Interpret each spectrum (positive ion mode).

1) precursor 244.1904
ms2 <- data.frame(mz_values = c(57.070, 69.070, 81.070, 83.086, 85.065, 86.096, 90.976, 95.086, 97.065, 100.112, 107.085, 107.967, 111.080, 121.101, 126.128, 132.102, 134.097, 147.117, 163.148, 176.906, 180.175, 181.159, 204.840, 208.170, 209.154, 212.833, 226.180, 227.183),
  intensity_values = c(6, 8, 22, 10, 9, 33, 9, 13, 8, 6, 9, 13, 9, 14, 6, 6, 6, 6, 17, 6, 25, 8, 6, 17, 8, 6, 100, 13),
  ann = c("C4H9+ (loss of C9H17NO3)", "C5H9+ (loss of C8H17NO3)", "C6H9+ (loss of C7H17NO3)", "C6H11+ (loss of C7H15NO3)", "C5H9O+ (loss of C8H17NO2)", "C5H12N+ (loss of C8H14O3)", NA, "C7H11+ (loss of C6H15NO3)", "C6H9O+ (loss of C7H17NO2)", "C6H14N+ (loss of C7H12O3)", "C8H11+ (loss of C5H15NO3)", NA, "C7H11O+ (loss of C6H15NO2)", "C9H13+ (loss of C4H13NO3)", "C8H16N+ (loss of C5H10O3)", "C6H14NO2+ (loss of C7H12O)", "C9H12N+ (loss of C4H14O3)", "C11H15+ (loss of C2H11NO3)", "C12H19+ (loss of CH7NO3)", NA, "C12H22N+ (loss of CH2O2 + H2O)", "C12H21O+ (loss of CH5NO2)", NA, "C13H22NO+ (loss of 2 H2O)", "C13H21O2+ (loss of H2O + NH3)", NA, "C13H24NO2+ (loss of H2O)", NA))
Assignment: Likely formula C13H25NO3 ([M+H]+, ion C13H26NO3+). Estimated probability 0.82. Retention time: 4.3 min.

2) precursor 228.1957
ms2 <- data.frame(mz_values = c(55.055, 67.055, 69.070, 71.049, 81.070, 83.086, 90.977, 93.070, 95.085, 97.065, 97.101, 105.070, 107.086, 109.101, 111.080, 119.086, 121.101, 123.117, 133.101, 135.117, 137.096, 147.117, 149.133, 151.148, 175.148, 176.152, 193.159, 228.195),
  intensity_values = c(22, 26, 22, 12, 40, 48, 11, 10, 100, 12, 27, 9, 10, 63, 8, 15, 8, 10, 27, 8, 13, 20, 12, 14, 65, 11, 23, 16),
  ann = c("C4H7+ (loss of C9H19NO2)", "C5H7+ (loss of C8H19NO2)", "C5H9+ (loss of C8H17NO2)", "C4H7O+ (loss of C9H19NO)", "C6H9+ (loss of C7H17NO2)", "C6H11+ (loss of C7H15NO2)", NA, "C7H9+ (loss of C6H17NO2)", "C7H11+ (loss of C6H15NO2)", "C6H9O+ (loss of C7H17NO)", "C7H13+ (loss of C6H13NO2)", "C8H9+ (loss of C5H17NO2)", "C8H11+ (loss of C5H15NO2)", "C8H13+ (loss of C5H13NO2)", "C7H11O+ (loss of C6H15NO)", "C9H11+ (loss of C4H15NO2)", "C9H13+ (loss of C4H13NO2)", "C9H15+ (loss of C4H11NO2)", "C10H13+ (loss of C3H13NO2)", "C10H15+ (loss of C3H11NO2)", NA, "C11H15+ (loss of C2H11NO2)", "C11H17+ (loss of C2H9NO2)", "C11H19+ (loss of C2H7NO2)", "C13H19+ (loss of 2 H2O + NH3)", NA, "C13H21O+ (loss of H2O + NH3)", "precursor"))
Assignment: Ion formula C13H26NO2+; adduct and structure open. Likely class: Fatty Acyls. Estimated probability 1.00. Retention time: 4.3 min.

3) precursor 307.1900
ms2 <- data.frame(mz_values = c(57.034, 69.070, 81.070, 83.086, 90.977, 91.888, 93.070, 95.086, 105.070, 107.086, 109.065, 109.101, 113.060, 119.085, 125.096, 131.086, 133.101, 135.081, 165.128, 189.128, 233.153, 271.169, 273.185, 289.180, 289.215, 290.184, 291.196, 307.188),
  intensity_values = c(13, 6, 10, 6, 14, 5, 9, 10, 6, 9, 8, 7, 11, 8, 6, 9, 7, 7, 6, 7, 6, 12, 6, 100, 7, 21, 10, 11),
  ann = c("C3H5O+", "C5H9+", "C6H9+", "C6H11+", NA, NA, "C7H9+", "C7H11+", "C8H9+", "C8H11+", "C7H9O+ (loss of C11H18O3)", "C8H13+ (loss of C10H14O4)", "C6H9O2+ (loss of C12H18O2)", "C9H11+ (loss of C9H16O4)", "C8H13O+ (loss of C10H14O3)", "C10H11+ (loss of C8H16O4)", "C10H13+ (loss of C8H14O4)", "C9H11O+ (loss of C9H16O3)", "C11H17O+ (loss of C7H10O3)", "C13H17O+ (loss of C5H10O3)", "C15H21O2+ (loss of C3H6O2)", "C18H23O2+ (loss of 2 H2O)", NA, "C18H25O3+ (loss of H2O)", NA, NA, NA, "precursor"))
Assignment: Ion formula C18H27O4+; adduct and structure open. Estimated probability 0.99. Retention time: 4.4 min.

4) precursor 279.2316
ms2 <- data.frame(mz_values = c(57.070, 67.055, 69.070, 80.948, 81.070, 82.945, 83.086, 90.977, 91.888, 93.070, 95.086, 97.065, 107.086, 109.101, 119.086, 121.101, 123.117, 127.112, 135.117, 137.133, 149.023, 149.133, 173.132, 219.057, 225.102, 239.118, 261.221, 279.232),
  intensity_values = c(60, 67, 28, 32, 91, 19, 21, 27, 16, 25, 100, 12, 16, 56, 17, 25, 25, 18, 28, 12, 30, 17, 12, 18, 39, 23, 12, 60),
  ann = c("C4H9+", "C5H7+", "C5H9+", NA, "C6H9+ (loss of C12H22O2)", NA, "C6H11+ (loss of C12H20O2)", NA, NA, "C7H9+ (loss of C11H22O2)", "C7H11+ (loss of C11H20O2)", "C6H9O+ (loss of C12H22O)", "C8H11+ (loss of C10H20O2)", "C8H13+ (loss of C10H18O2)", "C9H11+ (loss of C9H20O2)", "C9H13+ (loss of C9H18O2)", "C9H15+ (loss of C9H16O2)", "C8H15O+ (loss of C10H16O)", "C10H15+ (loss of C8H16O2)", "C10H17+ (loss of C8H14O2)", NA, "C11H17+ (loss of C7H14O2)", NA, NA, NA, NA, "C18H29O+ (loss of H2O)", "precursor"))
Assignment: Ion formula C18H31O2+; adduct and structure open. Likely class: Fatty Acyls. Estimated probability 1.00. Retention time: 4.5 min.

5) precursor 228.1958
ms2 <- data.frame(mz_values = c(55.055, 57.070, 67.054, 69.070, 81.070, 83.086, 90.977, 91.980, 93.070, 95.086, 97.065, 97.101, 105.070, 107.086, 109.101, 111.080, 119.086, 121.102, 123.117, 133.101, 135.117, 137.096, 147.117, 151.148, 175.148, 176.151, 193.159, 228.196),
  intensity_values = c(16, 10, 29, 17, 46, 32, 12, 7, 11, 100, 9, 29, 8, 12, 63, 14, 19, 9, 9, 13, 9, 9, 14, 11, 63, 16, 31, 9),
  ann = c("C4H7+ (loss of C9H19NO2)", "C4H9+ (loss of C9H17NO2)", "C5H7+ (loss of C8H19NO2)", "C5H9+ (loss of C8H17NO2)", "C6H9+ (loss of C7H17NO2)", "C6H11+ (loss of C7H15NO2)", NA, NA, "C7H9+ (loss of C6H17NO2)", "C7H11+ (loss of C6H15NO2)", "C6H9O+ (loss of C7H17NO)", "C7H13+ (loss of C6H13NO2)", "C8H9+ (loss of C5H17NO2)", "C8H11+ (loss of C5H15NO2)", "C8H13+ (loss of C5H13NO2)", "C7H11O+ (loss of C6H15NO)", "C9H11+ (loss of C4H15NO2)", "C9H13+ (loss of C4H13NO2)", "C9H15+ (loss of C4H11NO2)", "C10H13+ (loss of C3H13NO2)", "C10H15+ (loss of C3H11NO2)", NA, "C11H15+ (loss of C2H11NO2)", "C11H19+ (loss of C2H7NO2)", "C13H19+ (loss of 2 H2O + NH3)", NA, "C13H21O+ (loss of H2O + NH3)", "precursor"))
Assignment: Ion formula C13H26NO2+; adduct and structure open. Likely class: Fatty Acyls. Estimated probability 1.00. Retention time: 4.5 min.

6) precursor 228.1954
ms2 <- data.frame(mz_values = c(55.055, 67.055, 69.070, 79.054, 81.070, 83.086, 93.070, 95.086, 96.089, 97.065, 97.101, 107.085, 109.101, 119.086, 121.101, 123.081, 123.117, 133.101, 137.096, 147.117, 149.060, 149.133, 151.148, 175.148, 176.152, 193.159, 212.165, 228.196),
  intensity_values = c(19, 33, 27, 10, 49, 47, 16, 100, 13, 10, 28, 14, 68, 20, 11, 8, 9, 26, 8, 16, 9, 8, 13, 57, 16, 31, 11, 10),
  ann = c("C4H7+ (loss of C9H19NO2)", "C5H7+ (loss of C8H19NO2)", "C5H9+ (loss of C8H17NO2)", "C6H7+ (loss of C7H19NO2)", "C6H9+ (loss of C7H17NO2)", "C6H11+ (loss of C7H15NO2)", "C7H9+ (loss of C6H17NO2)", "C7H11+ (loss of C6H15NO2)", NA, "C6H9O+ (loss of C7H17NO)", "C7H13+ (loss of C6H13NO2)", "C8H11+ (loss of C5H15NO2)", "C8H13+ (loss of C5H13NO2)", "C9H11+ (loss of C4H15NO2)", "C9H13+ (loss of C4H13NO2)", "C8H11O+ (loss of C5H15NO)", "C9H15+ (loss of C4H11NO2)", "C10H13+ (loss of C3H13NO2)", NA, "C11H15+ (loss of C2H11NO2)", NA, "C11H17+ (loss of C2H9NO2)", "C11H19+ (loss of C2H7NO2)", "C13H19+ (loss of 2 H2O + NH3)", NA, "C13H21O+ (loss of H2O + NH3)", "C12H22NO2+ (loss of CH4)", "precursor"))
Assignment: Ion formula C13H26NO2+; adduct and structure open. Likely class: Fatty Acyls. Estimated probability 1.00. Retention time: 4.7 min.

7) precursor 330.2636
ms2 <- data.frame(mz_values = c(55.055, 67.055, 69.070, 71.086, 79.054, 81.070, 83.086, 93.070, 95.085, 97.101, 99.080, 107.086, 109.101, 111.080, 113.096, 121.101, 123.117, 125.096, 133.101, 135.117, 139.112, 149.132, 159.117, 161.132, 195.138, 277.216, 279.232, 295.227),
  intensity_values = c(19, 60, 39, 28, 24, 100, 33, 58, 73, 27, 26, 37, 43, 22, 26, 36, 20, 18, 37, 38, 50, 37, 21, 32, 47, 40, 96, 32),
  ann = c("C4H7+", "C5H7+", "C5H9+", "C5H11+", "C6H7+", "C6H9+", "C6H11+", "C7H9+", "C7H11+", "C7H13+", "C6H11O+", "C8H11+", "C8H13+", "C7H11O+", "C7H13O+", "C9H13+", "C9H15+", "C8H13O+", "C10H13+ (loss of C8H23NO4)", "C10H15+ (loss of C8H21NO4)", "C9H15O+ (loss of C9H21NO3)", "C11H17+ (loss of C7H19NO4)", "C12H15+ (loss of C6H21NO4)", "C12H17+ (loss of C6H19NO4)", NA, "C18H29O2+ (loss of 2 H2O + NH3)", NA, "C18H31O3+ (loss of H2O + NH3)"))
Assignment: Ion formula C18H36NO4+; adduct and structure open. Likely class: Fatty Acyls. Estimated probability 1.00. Retention time: 4.8 min.

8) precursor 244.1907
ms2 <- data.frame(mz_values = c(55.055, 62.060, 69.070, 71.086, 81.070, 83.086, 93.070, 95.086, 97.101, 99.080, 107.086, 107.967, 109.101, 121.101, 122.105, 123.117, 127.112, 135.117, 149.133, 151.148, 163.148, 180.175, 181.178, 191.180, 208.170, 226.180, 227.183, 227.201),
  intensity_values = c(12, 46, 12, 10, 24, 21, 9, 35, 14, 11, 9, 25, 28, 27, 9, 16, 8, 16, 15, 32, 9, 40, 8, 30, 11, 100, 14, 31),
  ann = c("C4H7+ (loss of C9H19NO3)", "C2H8NO+ (loss of C11H18O2)", "C5H9+ (loss of C8H17NO3)", "C5H11+ (loss of C8H15NO3)", "C6H9+ (loss of C7H17NO3)", "C6H11+ (loss of C7H15NO3)", "C7H9+ (loss of C6H17NO3)", "C7H11+ (loss of C6H15NO3)", "C7H13+ (loss of C6H13NO3)", "C6H11O+ (loss of C7H15NO2)", "C8H11+ (loss of C5H15NO3)", NA, "C8H13+ (loss of C5H13NO3)", "C9H13+ (loss of C4H13NO3)", NA, "C9H15+ (loss of C4H11NO3)", "C8H15O+ (loss of C5H11NO2)", "C10H15+ (loss of C3H11NO3)", "C11H17+ (loss of C2H9NO3)", "C11H19+ (loss of C2H7NO3)", "C12H19+ (loss of CH7NO3)", "C12H22N+ (loss of CH2O2 + H2O)", NA, NA, "C13H22NO+ (loss of 2 H2O)", "C13H24NO2+ (loss of H2O)", NA, NA))
Assignment: Likely formula C13H25NO3 ([M+H]+, ion C13H26NO3+). Estimated probability 0.82. Retention time: 4.9 min.

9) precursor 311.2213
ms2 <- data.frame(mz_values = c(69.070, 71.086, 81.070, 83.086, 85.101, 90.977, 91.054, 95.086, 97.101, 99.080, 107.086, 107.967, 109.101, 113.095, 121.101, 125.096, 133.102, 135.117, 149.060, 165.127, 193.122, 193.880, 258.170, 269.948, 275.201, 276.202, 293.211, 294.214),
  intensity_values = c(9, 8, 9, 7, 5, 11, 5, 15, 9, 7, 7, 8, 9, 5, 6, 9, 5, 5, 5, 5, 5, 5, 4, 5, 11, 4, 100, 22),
  ann = c("C5H9+", "C5H11+", "C6H9+", "C6H11+", "C6H13+", NA, "C7H7+", "C7H11+", "C7H13+", "C6H11O+", "C8H11+", NA, "C8H13+", "C7H13O+ (loss of C11H18O3)", "C9H13+ (loss of C9H18O4)", "C8H13O+ (loss of C10H18O3)", "C10H13+ (loss of C8H18O4)", "C10H15+ (loss of C8H16O4)", "C9H9O2+ (loss of C9H22O2)", "C11H17O+ (loss of C7H14O3)", "C12H17O2+ (loss of C6H14O2)", NA, NA, NA, "C18H27O2+ (loss of 2 H2O)", NA, "C18H29O3+ (loss of H2O)", NA))
Assignment: Ion formula C18H31O4+; adduct and structure open. Estimated probability 0.99. Retention time: 5.1 min.

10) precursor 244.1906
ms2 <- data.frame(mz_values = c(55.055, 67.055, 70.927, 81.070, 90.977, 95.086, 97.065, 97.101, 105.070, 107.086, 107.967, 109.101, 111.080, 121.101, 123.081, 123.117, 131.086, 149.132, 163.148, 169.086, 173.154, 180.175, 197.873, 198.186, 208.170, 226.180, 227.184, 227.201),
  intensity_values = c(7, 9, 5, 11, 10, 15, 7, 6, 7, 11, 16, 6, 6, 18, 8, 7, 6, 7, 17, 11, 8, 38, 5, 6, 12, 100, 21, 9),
  ann = c("C4H7+ (loss of C9H19NO3)", "C5H7+ (loss of C8H19NO3)", NA, "C6H9+ (loss of C7H17NO3)", NA, "C7H11+ (loss of C6H15NO3)", "C6H9O+ (loss of C7H17NO2)", "C7H13+ (loss of C6H13NO3)", "C8H9+ (loss of C5H17NO3)", "C8H11+ (loss of C5H15NO3)", NA, "C8H13+ (loss of C5H13NO3)", "C7H11O+ (loss of C6H15NO2)", "C9H13+ (loss of C4H13NO3)", "C8H11O+ (loss of C5H15NO2)", "C9H15+ (loss of C4H11NO3)", "C10H11+ (loss of C3H15NO3)", "C11H17+ (loss of C2H9NO3)", "C12H19+ (loss of CH7NO3)", NA, "C10H21O2+ (loss of C3H5NO)", "C12H22N+ (loss of CH2O2 + H2O)", NA, "C12H24NO+ (loss of CH2O2)", "C13H22NO+ (loss of 2 H2O)", "C13H24NO2+ (loss of H2O)", NA, NA))
Assignment: Likely formula C13H25NO3 ([M+H]+, ion C13H26NO3+). Likely class: Fatty Acyls. Estimated probability 0.92. Retention time: 5.2 min.
Chance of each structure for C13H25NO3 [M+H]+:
  13-amino-13-oxotridecanoic acid, NC(=O)CCCCCCCCCCCC(=O)O (in silico), p=13%
  N-Undecanoylglycine, CCCCCCCCCCC(=O)NCC(=O)O, p=5%
  something else, p=82%

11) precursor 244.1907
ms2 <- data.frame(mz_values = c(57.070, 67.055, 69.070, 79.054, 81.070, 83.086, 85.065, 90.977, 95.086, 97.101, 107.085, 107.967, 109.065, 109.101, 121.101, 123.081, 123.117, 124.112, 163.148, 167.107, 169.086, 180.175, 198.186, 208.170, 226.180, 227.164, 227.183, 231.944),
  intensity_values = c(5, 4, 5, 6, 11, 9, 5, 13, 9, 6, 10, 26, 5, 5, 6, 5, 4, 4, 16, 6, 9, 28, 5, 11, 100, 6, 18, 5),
  ann = c("C4H9+ (loss of C9H17NO3)", "C5H7+ (loss of C8H19NO3)", "C5H9+ (loss of C8H17NO3)", "C6H7+ (loss of C7H19NO3)", "C6H9+ (loss of C7H17NO3)", "C6H11+ (loss of C7H15NO3)", "C5H9O+ (loss of C8H17NO2)", NA, "C7H11+ (loss of C6H15NO3)", "C7H13+ (loss of C6H13NO3)", "C8H11+ (loss of C5H15NO3)", NA, "C7H9O+ (loss of C6H17NO2)", "C8H13+ (loss of C5H13NO3)", "C9H13+ (loss of C4H13NO3)", "C8H11O+ (loss of C5H15NO2)", "C9H15+ (loss of C4H11NO3)", "C8H14N+ (loss of C5H12O3)", "C12H19+ (loss of CH7NO3)", "C10H15O2+ (loss of C3H11NO)", NA, "C12H22N+ (loss of CH2O2 + H2O)", "C12H24NO+ (loss of CH2O2)", "C13H22NO+ (loss of 2 H2O)", "C13H24NO2+ (loss of H2O)", "C13H23O3+ (loss of NH3)", NA, NA))
Assignment: Likely formula C13H25NO3 ([M+H]+, ion C13H26NO3+). Likely class: Fatty Acyls. Estimated probability 0.95. Retention time: 5.3 min.
Chance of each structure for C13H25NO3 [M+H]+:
  13-amino-13-oxotridecanoic acid, NC(=O)CCCCCCCCCCCC(=O)O (in silico), p=13%
  N-Undecanoylglycine, CCCCCCCCCCC(=O)NCC(=O)O, p=5%
  something else, p=82%

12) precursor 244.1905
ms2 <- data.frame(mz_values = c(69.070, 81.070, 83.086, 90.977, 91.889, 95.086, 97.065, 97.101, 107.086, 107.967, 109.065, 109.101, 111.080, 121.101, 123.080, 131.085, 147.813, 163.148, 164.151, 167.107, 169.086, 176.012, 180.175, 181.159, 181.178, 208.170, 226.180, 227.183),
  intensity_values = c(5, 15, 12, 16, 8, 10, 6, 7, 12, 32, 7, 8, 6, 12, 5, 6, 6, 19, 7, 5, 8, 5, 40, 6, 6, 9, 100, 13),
  ann = c("C5H9+ (loss of C8H17NO3)", "C6H9+ (loss of C7H17NO3)", "C6H11+ (loss of C7H15NO3)", NA, NA, "C7H11+ (loss of C6H15NO3)", "C6H9O+ (loss of C7H17NO2)", "C7H13+ (loss of C6H13NO3)", "C8H11+ (loss of C5H15NO3)", NA, "C7H9O+ (loss of C6H17NO2)", "C8H13+ (loss of C5H13NO3)", "C7H11O+ (loss of C6H15NO2)", "C9H13+ (loss of C4H13NO3)", "C8H11O+ (loss of C5H15NO2)", "C10H11+ (loss of C3H15NO3)", NA, "C12H19+ (loss of CH7NO3)", NA, "C10H15O2+ (loss of C3H11NO)", NA, NA, "C12H22N+ (loss of CH2O2 + H2O)", "C12H21O+ (loss of CH5NO2)", NA, "C13H22NO+ (loss of 2 H2O)", "C13H24NO2+ (loss of H2O)", NA))
Assignment: Likely formula C13H25NO3 ([M+H]+, ion C13H26NO3+). Likely class: Fatty Acyls. Estimated probability 0.95. Retention time: 5.6 min.
Chance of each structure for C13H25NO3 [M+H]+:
  13-amino-13-oxotridecanoic acid, NC(=O)CCCCCCCCCCCC(=O)O (in silico), p=13%
  N-Undecanoylglycine, CCCCCCCCCCC(=O)NCC(=O)O, p=5%
  something else, p=82%

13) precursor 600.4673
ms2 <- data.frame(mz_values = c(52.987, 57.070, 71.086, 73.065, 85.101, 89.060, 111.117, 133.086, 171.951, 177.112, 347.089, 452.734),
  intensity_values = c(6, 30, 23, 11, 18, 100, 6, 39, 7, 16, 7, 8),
  ann = c(NA, "C4H9+", "C5H11+", "C4H9O+", "C6H13+", "C4H9O2+", NA, "C6H13O3+", NA, "C8H17O4+", NA, NA))
Assignment: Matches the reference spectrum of Polidocanol. Formula C30H62O10, ion [M+NH4]+, structure CCCCCCCCCCCCOCCOCCOCCOCCOCCOCCOCCOCCOCCO. Chain, branch and double-bond positions are not determined. Retention time: 5.7 min.

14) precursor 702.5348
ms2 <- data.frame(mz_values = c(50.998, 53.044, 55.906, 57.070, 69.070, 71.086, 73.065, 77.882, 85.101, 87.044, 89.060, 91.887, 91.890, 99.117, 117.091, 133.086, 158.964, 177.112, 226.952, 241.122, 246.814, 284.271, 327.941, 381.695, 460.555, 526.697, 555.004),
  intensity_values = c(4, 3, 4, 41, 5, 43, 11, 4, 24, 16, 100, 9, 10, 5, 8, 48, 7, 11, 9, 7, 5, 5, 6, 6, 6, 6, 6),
  ann = c(NA, NA, NA, "C4H9+", "C5H9+", "C5H11+", "C4H9O+", NA, "C6H13+", "C4H7O2+", "C4H9O2+", NA, NA, "C7H15+", "C6H13O2+", "C6H13O3+", NA, "C8H17O4+", NA, "C16H17O2+", NA, NA, NA, NA, NA, NA, NA))
Assignment: Likely formula C35H72O12 ([M+NH4]+, ion C35H76NO12+). Estimated probability 0.92. Retention time: 5.9 min.
Chance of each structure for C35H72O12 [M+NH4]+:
  CCCCCCCCCCCCCOCCOCCOCCOCCOCCOCCOCCOCCOCCOCCOCCO, p=30%
  CC(C)CCCCCCCCCCOCCOCCOCCOCCOCCOCCOCCOCCOCCOCCOCCO, p=8%
  something else, p=62%

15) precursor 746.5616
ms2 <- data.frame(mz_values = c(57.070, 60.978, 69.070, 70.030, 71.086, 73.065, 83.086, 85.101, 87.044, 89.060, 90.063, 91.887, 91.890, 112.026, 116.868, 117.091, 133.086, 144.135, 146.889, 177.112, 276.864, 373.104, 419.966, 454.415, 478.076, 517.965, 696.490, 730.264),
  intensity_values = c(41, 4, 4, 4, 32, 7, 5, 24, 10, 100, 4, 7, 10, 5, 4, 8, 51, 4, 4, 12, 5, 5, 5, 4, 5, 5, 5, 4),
  ann = c("C4H9+", NA, NA, NA, "C5H11+", "C4H9O+", "C6H11+", "C6H13+", "C4H7O2+", "C4H9O2+", NA, NA, NA, NA, NA, "C6H13O2+", "C6H13O3+", NA, NA, "C8H17O4+", NA, NA, NA, NA, NA, NA, NA, NA))
Assignment: Likely formula C37H76O13 ([M+NH4]+, ion C37H80NO13+). Likely class: Organooxygen compounds. Estimated probability 0.95. Retention time: 5.9 min.
Chance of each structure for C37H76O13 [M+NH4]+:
  CCCCCCCCCCCCCOCCOCCOCCOCCOCCOCCOCCOCCOCCOCCOCCOCCO, p=30%
  CC(C)CCCCCCCCCCOCCOCCOCCOCCOCCOCCOCCOCCOCCOCCOCCOCCO, p=6%
  something else, p=64%

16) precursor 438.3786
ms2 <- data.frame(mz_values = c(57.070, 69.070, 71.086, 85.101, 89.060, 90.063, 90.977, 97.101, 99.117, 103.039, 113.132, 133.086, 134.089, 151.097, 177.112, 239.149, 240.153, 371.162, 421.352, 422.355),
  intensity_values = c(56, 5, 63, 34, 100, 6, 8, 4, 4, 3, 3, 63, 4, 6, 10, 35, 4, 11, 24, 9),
  ann = c("C4H9+", "C5H9+", "C5H11+", "C6H13+", NA, NA, NA, "C7H13+", "C7H15+", NA, NA, NA, NA, "C6H15O4+", NA, "C10H23O6+ (loss of C13H29N)", NA, NA, "C23H49O6+ (loss of NH3)", NA))
Assignment: Likely formula C23H48O6 ([M+NH4]+, ion C23H52NO6+). Estimated probability 0.97. Retention time: 6.0 min.
Chance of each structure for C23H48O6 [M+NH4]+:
  2-[2-[2-[2-(2-tridecoxyethoxy)ethoxy]ethoxy]ethoxy]ethanol, CCCCCCCCCCCCCOCCOCCOCCOCCOCCO, p=30%
  something else, p=70%

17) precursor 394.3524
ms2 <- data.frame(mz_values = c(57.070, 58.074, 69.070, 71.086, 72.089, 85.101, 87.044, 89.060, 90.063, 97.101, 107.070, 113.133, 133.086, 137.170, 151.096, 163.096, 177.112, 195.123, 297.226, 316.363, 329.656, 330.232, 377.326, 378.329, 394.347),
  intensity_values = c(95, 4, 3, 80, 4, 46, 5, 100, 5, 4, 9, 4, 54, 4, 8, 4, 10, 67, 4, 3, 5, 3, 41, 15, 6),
  ann = c("C4H9+", NA, NA, "C5H11+", NA, "C6H13+", "C4H7O2+", NA, NA, NA, "C4H11O3+", NA, NA, NA, "C6H15O4+", NA, NA, "C8H19O5+ (loss of C13H29N)", NA, NA, NA, NA, "C21H45O5+ (loss of NH3)", NA, NA))
Assignment: Likely formula C21H44O5 ([M+NH4]+, ion C21H48NO5+). Likely class: Organooxygen compounds. Estimated probability 0.99. Retention time: 6.0 min.
Chance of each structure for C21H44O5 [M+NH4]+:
  2-[2-[2-(2-tridecoxyethoxy)ethoxy]ethoxy]ethanol, CCCCCCCCCCCCCOCCOCCOCCOCCO, p=30%
  2-[2-[2-[2-(11-methyldodecoxy)ethoxy]ethoxy]ethoxy]ethanol, CC(C)CCCCCCCCCCOCCOCCOCCOCCO, p=5%
  something else, p=65%

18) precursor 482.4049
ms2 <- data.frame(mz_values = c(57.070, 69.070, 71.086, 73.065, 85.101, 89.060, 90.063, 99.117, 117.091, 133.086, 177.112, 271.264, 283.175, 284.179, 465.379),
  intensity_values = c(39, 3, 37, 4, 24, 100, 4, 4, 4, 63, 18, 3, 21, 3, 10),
  ann = c("C4H9+", NA, "C5H11+", NA, "C6H13+", NA, NA, NA, NA, NA, NA, NA, "C12H27O7+ (loss of C13H29N)", NA, "C25H53O7+ (loss of NH3)"))
Assignment: Likely formula C25H52O7 ([M+NH4]+, ion C25H56NO7+). Likely class: Organooxygen compounds. Estimated probability 1.00. Retention time: 6.2 min.
Chance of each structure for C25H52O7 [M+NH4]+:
  CCCCCCCCCCCCCOCCOCCOCCOCCOCCOCCO, p=30%
  CC(C)CCCCCCCCCCOCCOCCOCCOCCOCCOCCO, p=11%
  something else, p=59%

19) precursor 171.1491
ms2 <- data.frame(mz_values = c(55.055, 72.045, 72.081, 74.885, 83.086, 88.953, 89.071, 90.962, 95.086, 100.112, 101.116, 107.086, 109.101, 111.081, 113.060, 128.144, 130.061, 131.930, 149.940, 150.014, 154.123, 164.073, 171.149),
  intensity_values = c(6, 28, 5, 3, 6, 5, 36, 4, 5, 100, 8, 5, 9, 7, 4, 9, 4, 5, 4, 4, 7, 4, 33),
  ann = c("C4H7+ (loss of C5H12N2O)", "C3H6NO+ (loss of C6H13N)", "C4H10N+ (loss of C5H9NO)", NA, "C6H11+ (loss of C3H8N2O)", NA, "C3H9N2O+ (loss of C6H10)", NA, "C7H11+ (loss of C2H8N2O)", "C6H14N+ (loss of C3H5NO)", NA, "C8H11+ (loss of CH8N2O)", "C8H13+ (loss of CH6N2O)", "C7H11O+ (loss of C2H8N2)", NA, "C8H18N+ (loss of HNCO)", NA, NA, NA, NA, "C9H16NO+ (loss of NH3)", NA, "precursor"))
Assignment: Likely formula C9H18N2O ([M+H]+, ion C9H19N2O+). Estimated probability 0.87. Retention time: 6.3 min.
Chance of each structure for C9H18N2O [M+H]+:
  2-amino-N-cyclohexylpropanamide, CC(N)C(=O)NC1CCCCC1, p=21%
  something else, p=79%

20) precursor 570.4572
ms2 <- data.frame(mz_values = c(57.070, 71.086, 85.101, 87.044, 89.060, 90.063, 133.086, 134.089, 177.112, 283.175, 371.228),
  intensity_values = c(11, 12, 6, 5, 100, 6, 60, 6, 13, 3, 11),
  ann = c("C4H9+", "C5H11+", "C6H13+", "C4H7O2+", "C4H9O2+", NA, "C6H13O3+", NA, "C8H17O4+", NA, "C16H35O9+ (loss of C13H29N)"))
Assignment: Likely formula C29H60O9 ([M+NH4]+, ion C29H64NO9+). Likely class: Organooxygen compounds. Estimated probability 0.94. Retention time: 6.3 min.
Chance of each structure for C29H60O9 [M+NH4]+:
  CCCCCCCCCCCC(C)OCCOCCOCCOCCOCCOCCOCCOCCO, p=26%
  CCCCCCCCCCCCCOCCOCCOCCOCCOCCOCCOCCOCCO, p=14%
  CCCCCCCCCCC(CC)OCCOCCOCCOCCOCCOCCOCCOCCO (in silico), p=4%
  CCCCCCC(CCCCCC)OCCOCCOCCOCCOCCOCCOCCOCCO (in silico), p=3%
  something else, p=53%

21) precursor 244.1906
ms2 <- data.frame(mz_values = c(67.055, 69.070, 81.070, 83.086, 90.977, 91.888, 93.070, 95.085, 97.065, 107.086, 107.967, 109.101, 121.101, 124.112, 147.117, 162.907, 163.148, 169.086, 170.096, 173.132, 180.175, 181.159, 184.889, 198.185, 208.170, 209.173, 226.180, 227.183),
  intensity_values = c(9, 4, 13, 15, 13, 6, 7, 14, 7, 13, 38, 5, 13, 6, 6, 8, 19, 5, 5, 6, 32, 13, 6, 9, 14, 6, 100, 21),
  ann = c("C5H7+ (loss of C8H19NO3)", "C5H9+ (loss of C8H17NO3)", "C6H9+ (loss of C7H17NO3)", "C6H11+ (loss of C7H15NO3)", NA, NA, "C7H9+ (loss of C6H17NO3)", "C7H11+ (loss of C6H15NO3)", "C6H9O+ (loss of C7H17NO2)", "C8H11+ (loss of C5H15NO3)", NA, "C8H13+ (loss of C5H13NO3)", "C9H13+ (loss of C4H13NO3)", "C8H14N+ (loss of C5H12O3)", "C11H15+ (loss of C2H11NO3)", NA, "C12H19+ (loss of CH7NO3)", NA, NA, "C13H17+ (loss of H9NO3)", "C12H22N+ (loss of CH2O2 + H2O)", "C12H21O+ (loss of CH5NO2)", NA, "C12H24NO+ (loss of CH2O2)", "C13H22NO+ (loss of 2 H2O)", NA, "C13H24NO2+ (loss of H2O)", NA))
Assignment: Likely formula C13H25NO3 ([M+H]+, ion C13H26NO3+). Estimated probability 0.95. Retention time: 6.3 min.
Chance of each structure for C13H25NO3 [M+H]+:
  13-amino-13-oxotridecanoic acid, NC(=O)CCCCCCCCCCCC(=O)O (in silico), p=13%
  N-Undecanoylglycine, CCCCCCCCCCC(=O)NCC(=O)O, p=5%
  something else, p=82%

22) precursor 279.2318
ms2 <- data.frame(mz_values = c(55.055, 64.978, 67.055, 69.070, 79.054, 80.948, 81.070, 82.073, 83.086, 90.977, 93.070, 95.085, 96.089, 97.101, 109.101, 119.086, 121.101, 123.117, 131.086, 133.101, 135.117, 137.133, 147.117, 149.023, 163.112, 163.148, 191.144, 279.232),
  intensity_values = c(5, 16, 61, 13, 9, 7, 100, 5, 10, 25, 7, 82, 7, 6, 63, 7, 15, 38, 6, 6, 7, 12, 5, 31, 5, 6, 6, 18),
  ann = c("C4H7+", NA, "C5H7+", "C5H9+", "C6H7+", NA, "C6H9+ (loss of C12H22O2)", NA, "C6H11+ (loss of C12H20O2)", NA, "C7H9+ (loss of C11H22O2)", "C7H11+ (loss of C11H20O2)", NA, "C7H13+ (loss of C11H18O2)", "C8H13+ (loss of C10H18O2)", "C9H11+ (loss of C9H20O2)", "C9H13+ (loss of C9H18O2)", "C9H15+ (loss of C9H16O2)", "C10H11+ (loss of C8H20O2)", "C10H13+ (loss of C8H18O2)", "C10H15+ (loss of C8H16O2)", "C10H17+ (loss of C8H14O2)", "C11H15+ (loss of C7H16O2)", NA, "C11H15O+ (loss of C7H16O)", "C12H19+ (loss of C6H12O2)", "C13H19O+ (loss of C5H12O)", "precursor"))
Assignment: Ion formula C18H31O2+; adduct and structure open. Likely class: Fatty Acyls. Estimated probability 1.00. Retention time: 6.3 min.

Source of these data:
Species: Homo sapiens
MS platform: Q Exactive
Material: stool
Clinical group: schizophrenia
Method: positive mode, Q Exactive
Study: Schizophrenia and aging study
